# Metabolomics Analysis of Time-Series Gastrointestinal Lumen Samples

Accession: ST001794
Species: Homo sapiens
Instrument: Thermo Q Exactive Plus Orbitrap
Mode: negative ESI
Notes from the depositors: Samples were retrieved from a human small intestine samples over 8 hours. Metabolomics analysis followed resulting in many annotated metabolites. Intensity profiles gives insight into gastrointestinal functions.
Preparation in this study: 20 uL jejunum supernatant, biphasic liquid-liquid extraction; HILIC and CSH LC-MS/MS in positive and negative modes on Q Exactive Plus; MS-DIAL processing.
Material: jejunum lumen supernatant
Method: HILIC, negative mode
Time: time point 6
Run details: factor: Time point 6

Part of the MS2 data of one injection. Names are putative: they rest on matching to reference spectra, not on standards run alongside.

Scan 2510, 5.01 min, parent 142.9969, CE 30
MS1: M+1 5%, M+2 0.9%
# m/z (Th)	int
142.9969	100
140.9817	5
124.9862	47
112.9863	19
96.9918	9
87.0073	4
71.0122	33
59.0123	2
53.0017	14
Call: Ion formula C5H3O5-; adduct and structure open. (p = 1.00).
Assigned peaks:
- 53.0017 = C3HO-
- 59.0123 = C2H3O2-
- 71.0122 = C3H3O2-
- 87.0073 = C3H3O3-
- 96.9918 = C4HO3-
- 112.9863 = C4HO4-
- 142.9969 = precursor

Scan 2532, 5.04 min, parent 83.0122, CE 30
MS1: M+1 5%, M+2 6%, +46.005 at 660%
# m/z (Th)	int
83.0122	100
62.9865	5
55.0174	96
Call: Ion formula C4H3O2-; adduct and structure open. May be an in-source fragment. (p = 0.90).
Assigned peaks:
- 55.0174 = C3H3O-
- 83.0122 = precursor

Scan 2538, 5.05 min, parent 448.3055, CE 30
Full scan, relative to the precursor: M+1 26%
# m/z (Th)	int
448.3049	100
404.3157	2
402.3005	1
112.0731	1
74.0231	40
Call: Ion formula C26H42NO5-; adduct and structure open. Class: Steroids and steroid derivatives. (p = 1.00).
Assigned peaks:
- 74.0231 = C2H4NO2-
- 404.3157 = C25H42NO3-
- 448.3049 = precursor

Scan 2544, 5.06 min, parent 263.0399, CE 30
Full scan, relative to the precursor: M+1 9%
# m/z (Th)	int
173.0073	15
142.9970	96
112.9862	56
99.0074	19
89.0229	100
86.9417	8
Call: Ion formula C9H11O9-; adduct and structure open. (p = 0.96).
Structure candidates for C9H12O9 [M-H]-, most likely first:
- CC(O)C(=O)OC(O)(CO)C1OC(=O)C(O)=C1O (7%)
- CC(O)C(=O)OC1(CO)OC(=O)C(CO)OC1=O (7%)
- other (86%)
Assigned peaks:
- 89.0229 = C3H5O3-
- 99.0074 = C4H3O3-
- 112.9862 = C4HO4-
- 142.9970 = C5H3O5-
- 173.0073 = C6H5O6-

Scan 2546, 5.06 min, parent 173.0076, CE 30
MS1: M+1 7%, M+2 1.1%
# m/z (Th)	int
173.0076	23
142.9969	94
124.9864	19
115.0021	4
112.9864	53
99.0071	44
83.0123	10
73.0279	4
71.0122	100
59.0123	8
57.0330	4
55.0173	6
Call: Level 2: Dehydroascorbic acid | C6H6O6 | [M-H]- | O=C1OC(C(O)CO)C(=O)C1=O. (Lactones).
Assigned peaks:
- 55.0173 = C3H3O-
- 57.0330 = C3H5O-
- 59.0123 = C2H3O2- acetate or sugar cross-ring ion
- 71.0122 = C3H3O2-
- 73.0279 = C3H5O2-
- 83.0123 = C4H3O2-
- 99.0071 = C4H3O3-
- 112.9864 = C4HO4- from *C1OC(=O)C(=O)C1=O
- 115.0021 = C4H3O4-
- 142.9969 = C5H3O5-
- 173.0076 = precursor

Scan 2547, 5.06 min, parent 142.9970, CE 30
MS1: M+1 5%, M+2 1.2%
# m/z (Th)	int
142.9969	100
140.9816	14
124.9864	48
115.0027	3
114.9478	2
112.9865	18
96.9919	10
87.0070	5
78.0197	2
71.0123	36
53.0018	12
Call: Ion formula C5H3O5-; adduct and structure open. (p = 1.00).
Assigned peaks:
- 53.0018 = C3HO-
- 71.0123 = C3H3O2-
- 87.0070 = C3H3O3-
- 96.9919 = C4HO3-
- 112.9865 = C4HO4-
- 115.0027 = C4H3O4-
- 142.9969 = precursor

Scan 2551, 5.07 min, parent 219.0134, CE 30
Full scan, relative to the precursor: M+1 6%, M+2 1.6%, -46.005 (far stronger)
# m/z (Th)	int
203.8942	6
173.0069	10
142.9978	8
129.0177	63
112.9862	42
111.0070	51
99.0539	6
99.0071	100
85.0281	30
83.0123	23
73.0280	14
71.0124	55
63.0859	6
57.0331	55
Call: Ion formula C7H7O8-; adduct and structure open. (p = 0.99).
Assigned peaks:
- 57.0331 = C3H5O-
- 71.0124 = C3H3O2-
- 73.0280 = C3H5O2-
- 83.0123 = C4H3O2-
- 85.0281 = C4H5O2-
- 99.0071 = C4H3O3-
- 111.0070 = C5H3O3-
- 112.9862 = C4HO4-
- 129.0177 = C5H5O4-
- 142.9978 = C5H3O5-
- 173.0069 = C6H5O6-

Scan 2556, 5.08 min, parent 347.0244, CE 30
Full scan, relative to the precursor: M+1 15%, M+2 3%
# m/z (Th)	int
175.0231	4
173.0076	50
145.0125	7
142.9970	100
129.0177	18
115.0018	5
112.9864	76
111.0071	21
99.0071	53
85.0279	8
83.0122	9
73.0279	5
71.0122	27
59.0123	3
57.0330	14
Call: Ion formula C12H11O12-; adduct and structure open. (p = 0.99).
Assigned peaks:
- 57.0330 = C3H5O-
- 71.0122 = C3H3O2-
- 73.0279 = C3H5O2-
- 83.0122 = C4H3O2-
- 85.0279 = C4H5O2-
- 99.0071 = C4H3O3-
- 111.0071 = C5H3O3-
- 112.9864 = C4HO4-
- 115.0018 = C4H3O4-
- 129.0177 = C5H5O4-
- 142.9970 = C5H3O5-
- 145.0125 = C5H5O5-
- 173.0076 = C6H5O6-
- 175.0231 = C6H7O6-

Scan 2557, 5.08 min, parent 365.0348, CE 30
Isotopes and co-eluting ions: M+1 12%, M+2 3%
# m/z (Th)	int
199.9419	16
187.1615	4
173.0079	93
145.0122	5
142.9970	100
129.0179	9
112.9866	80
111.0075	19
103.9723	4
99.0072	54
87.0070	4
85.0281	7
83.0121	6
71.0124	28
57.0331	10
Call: Ion formula C12H13O13-; adduct and structure open. Another ion of the same compound would help confirm this. (p = 0.97).
Assigned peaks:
- 57.0331 = C3H5O-
- 71.0124 = C3H3O2-
- 83.0121 = C4H3O2-
- 85.0281 = C4H5O2-
- 99.0072 = C4H3O3-
- 111.0075 = C5H3O3-
- 112.9866 = C4HO4-
- 129.0179 = C5H5O4-
- 142.9970 = C5H3O5-
- 145.0122 = C5H5O5-
- 173.0079 = C6H5O6-

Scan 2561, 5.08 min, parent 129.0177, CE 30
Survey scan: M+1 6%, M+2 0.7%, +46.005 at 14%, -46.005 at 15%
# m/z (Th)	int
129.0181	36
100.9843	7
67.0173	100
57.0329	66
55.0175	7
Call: Ion formula C5H5O4-; adduct and structure open. (p = 1.00).
Assigned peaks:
- 55.0175 = C3H3O-
- 57.0329 = C3H5O-
- 67.0173 = C4H3O-
- 129.0181 = precursor

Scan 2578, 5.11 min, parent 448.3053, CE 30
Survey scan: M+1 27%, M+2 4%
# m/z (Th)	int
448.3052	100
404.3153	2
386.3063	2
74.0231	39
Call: Ion formula C26H42NO5-; adduct and structure open. Class: Steroids and steroid derivatives. (p = 1.00).
Assigned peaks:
- 74.0231 = C2H4NO2-
- 386.3063 = C25H40NO2-
- 404.3153 = C25H42NO3-
- 448.3052 = precursor

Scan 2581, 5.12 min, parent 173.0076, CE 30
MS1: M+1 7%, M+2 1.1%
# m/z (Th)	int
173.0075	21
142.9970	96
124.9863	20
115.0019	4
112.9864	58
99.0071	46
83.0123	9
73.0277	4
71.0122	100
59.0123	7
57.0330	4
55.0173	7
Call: [M-H]- of Dehydroascorbic acid (C6H6O6); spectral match. O=C1OC(C(O)CO)C(=O)C1=O. Compound class: Lactones. Co-elutes with 2557, which gives this ion as a fragment: possibly formed in the source.
Assigned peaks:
- 55.0173 = C3H3O-
- 57.0330 = C3H5O-
- 59.0123 = C2H3O2- acetate or sugar cross-ring ion
- 71.0122 = C3H3O2-
- 73.0277 = C3H5O2-
- 83.0123 = C4H3O2-
- 99.0071 = C4H3O3-
- 112.9864 = C4HO4- from *C1OC(=O)C(=O)C1=O
- 115.0019 = C4H3O4-
- 142.9970 = C5H3O5-
- 173.0075 = precursor

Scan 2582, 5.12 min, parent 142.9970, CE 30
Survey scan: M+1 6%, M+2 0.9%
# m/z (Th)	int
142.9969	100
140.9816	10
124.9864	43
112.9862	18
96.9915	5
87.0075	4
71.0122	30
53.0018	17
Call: Ion formula C5H3O5-; adduct and structure open. (p = 0.91).
Assigned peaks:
- 53.0018 = C3HO-
- 71.0122 = C3H3O2-
- 87.0075 = C3H3O3-
- 96.9915 = C4HO3-
- 112.9862 = C4HO4-
- 142.9969 = precursor

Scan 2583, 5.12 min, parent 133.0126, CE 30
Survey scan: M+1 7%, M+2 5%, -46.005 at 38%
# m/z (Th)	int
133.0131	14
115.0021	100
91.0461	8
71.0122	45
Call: Ion formula C4H5O5-; adduct and structure open. (p = 0.92).
Assigned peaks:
- 71.0122 = C3H3O2-
- 115.0021 = C4H3O4-
- 133.0131 = precursor

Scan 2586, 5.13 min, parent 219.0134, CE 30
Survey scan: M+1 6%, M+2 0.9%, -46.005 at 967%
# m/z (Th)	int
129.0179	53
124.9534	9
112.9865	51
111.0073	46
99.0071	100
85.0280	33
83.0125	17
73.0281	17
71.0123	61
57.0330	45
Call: Ion formula C7H7O8-; adduct and structure open. (p = 0.99).
Assigned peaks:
- 57.0330 = C3H5O-
- 71.0123 = C3H3O2-
- 73.0281 = C3H5O2-
- 83.0125 = C4H3O2-
- 85.0280 = C4H5O2-
- 99.0071 = C4H3O3-
- 111.0073 = C5H3O3-
- 112.9865 = C4HO4-
- 129.0179 = C5H5O4-

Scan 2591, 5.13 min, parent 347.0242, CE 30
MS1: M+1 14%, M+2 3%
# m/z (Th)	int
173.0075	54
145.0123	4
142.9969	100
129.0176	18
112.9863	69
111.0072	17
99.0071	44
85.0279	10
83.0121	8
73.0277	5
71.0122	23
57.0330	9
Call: Ion formula C12H11O12-; adduct and structure open. (p = 0.99).
Assigned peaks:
- 57.0330 = C3H5O-
- 71.0122 = C3H3O2-
- 73.0277 = C3H5O2-
- 83.0121 = C4H3O2-
- 85.0279 = C4H5O2-
- 99.0071 = C4H3O3-
- 111.0072 = C5H3O3-
- 112.9863 = C4HO4-
- 129.0176 = C5H5O4-
- 142.9969 = C5H3O5-
- 145.0123 = C5H5O5-
- 173.0075 = C6H5O6-

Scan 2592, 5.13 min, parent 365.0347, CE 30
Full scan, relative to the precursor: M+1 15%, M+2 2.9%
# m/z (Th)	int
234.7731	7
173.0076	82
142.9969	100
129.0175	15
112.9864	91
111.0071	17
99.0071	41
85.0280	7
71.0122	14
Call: Ion formula C12H13O13-; adduct and structure open. Another ion of the same compound would help confirm this. (p = 0.97).
Assigned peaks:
- 71.0122 = C3H3O2-
- 85.0280 = C4H5O2-
- 99.0071 = C4H3O3-
- 111.0071 = C5H3O3-
- 112.9864 = C4HO4-
- 129.0175 = C5H5O4-
- 142.9969 = C5H3O5-
- 173.0076 = C6H5O6-

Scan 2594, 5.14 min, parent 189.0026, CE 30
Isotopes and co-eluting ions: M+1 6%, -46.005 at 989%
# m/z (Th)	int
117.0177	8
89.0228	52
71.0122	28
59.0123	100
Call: Ion formula C6H5O7-; adduct and structure open. Another ion of the same compound would help confirm this. (p = 0.98).
Assigned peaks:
- 59.0123 = C2H3O2-
- 71.0122 = C3H3O2-
- 89.0228 = C3H5O3-
- 117.0177 = C4H5O4-

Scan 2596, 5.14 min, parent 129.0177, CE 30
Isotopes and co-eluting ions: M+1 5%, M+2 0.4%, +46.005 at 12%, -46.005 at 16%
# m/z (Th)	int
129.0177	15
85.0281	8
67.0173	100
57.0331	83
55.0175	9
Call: Ion formula C5H5O4-; adduct and structure open. (p = 1.00).
Assigned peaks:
- 55.0175 = C3H3O-
- 57.0331 = C3H5O-
- 67.0173 = C4H3O-
- 85.0281 = C4H5O2-
- 129.0177 = precursor

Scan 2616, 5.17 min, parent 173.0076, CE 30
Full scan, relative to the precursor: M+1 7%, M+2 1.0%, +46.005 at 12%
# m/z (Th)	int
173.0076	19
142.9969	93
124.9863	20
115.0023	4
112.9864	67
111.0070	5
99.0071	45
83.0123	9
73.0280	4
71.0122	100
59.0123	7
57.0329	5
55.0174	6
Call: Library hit: Dehydroascorbic acid; C6H6O6; [M-H]-; O=C1OC(C(O)CO)C(=O)C1=O. Compound class: Lactones. Co-elutes with 2592, which gives this ion as a fragment: possibly formed in the source.
Assigned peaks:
- 55.0174 = C3H3O-
- 57.0329 = C3H5O-
- 59.0123 = C2H3O2- acetate or sugar cross-ring ion
- 71.0122 = C3H3O2-
- 73.0280 = C3H5O2-
- 83.0123 = C4H3O2-
- 99.0071 = C4H3O3-
- 111.0070 = C5H3O3-
- 112.9864 = C4HO4- from *C1OC(=O)C(=O)C1=O
- 115.0023 = C4H3O4-
- 142.9969 = C5H3O5-
- 173.0076 = precursor
